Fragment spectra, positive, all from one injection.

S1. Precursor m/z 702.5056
MZ 561.4864 INT 100.0 | MZ 81.0704 INT 51.7 (C6H9+) | MZ 95.0858 INT 49.7 (C7H11+) | MZ 67.0548 INT 38.5 (C5H7+) | MZ 57.0705 INT 34.6 (C4H9+) | MZ 69.0704 INT 30.7 (C5H9+) | MZ 109.1012 INT 25.1 (C8H13+) | MZ 71.0860 INT 21.8 (C5H11+)
MZ 83.0858 INT 17.4 (C6H11+) | MZ 219.0430 INT 16.2 | MZ 123.1170 INT 15.8 (C9H15+) | MZ 85.1014 INT 13.5 (C6H13+) | MZ 97.1012 INT 12.1 (C7H13+) | MZ 55.0547 INT 10.0 (C4H7+)
Assignment: phosphatidylethanolamine; PE 33:2; C38H72NO8P; [M+H]+. Observed at 427 s.

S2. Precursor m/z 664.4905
MZ 523.4716 INT 100.0 (C33H63O4+) | MZ 57.0705 INT 63.0 (C4H9+) | MZ 95.0859 INT 53.6 (C7H11+) | MZ 71.0861 INT 51.1 (C5H11+) | MZ 81.0703 INT 43.7 (C6H9+) | MZ 69.0704 INT 29.2 (C5H9+) | MZ 109.1014 INT 28.3 (C8H13+) | MZ 83.0860 INT 27.6 (C6H11+)
MZ 85.1016 INT 27.5 (C6H13+) | MZ 97.1015 INT 24.6 (C7H13+) | MZ 67.0548 INT 21.0 (C5H7+) | MZ 123.1170 INT 17.7 (C9H15+) | MZ 111.1171 INT 12.3 (C8H15+) | MZ 74.0970 INT 12.0 (C4H12N+)
Assignment: phosphatidylethanolamine; PE 30:0; C35H70NO8P; [M+H]+. Sum composition; the individual chains are not resolved. Observed at 432 s.

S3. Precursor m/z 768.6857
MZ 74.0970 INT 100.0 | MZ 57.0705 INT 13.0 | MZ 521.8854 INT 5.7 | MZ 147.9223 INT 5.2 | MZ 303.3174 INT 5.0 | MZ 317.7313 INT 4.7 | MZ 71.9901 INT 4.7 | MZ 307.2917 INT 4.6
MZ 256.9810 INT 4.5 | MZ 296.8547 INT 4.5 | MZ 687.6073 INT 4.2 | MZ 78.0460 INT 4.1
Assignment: Not annotated. Observed at 432 s.

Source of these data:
Organism: Streptomyces sp.
MS platform: Q Exactive HF
Study design: Non-targeted metabolomics of extracts from Streptomyces isolates, intended for natural product discovery in a teaching class. Extracts of several isolates are compared with a media blank and a QC mix.
Method: high mass range acquisition
Project: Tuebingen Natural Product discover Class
Keywords: Natural compounds, Streptomyces
Repository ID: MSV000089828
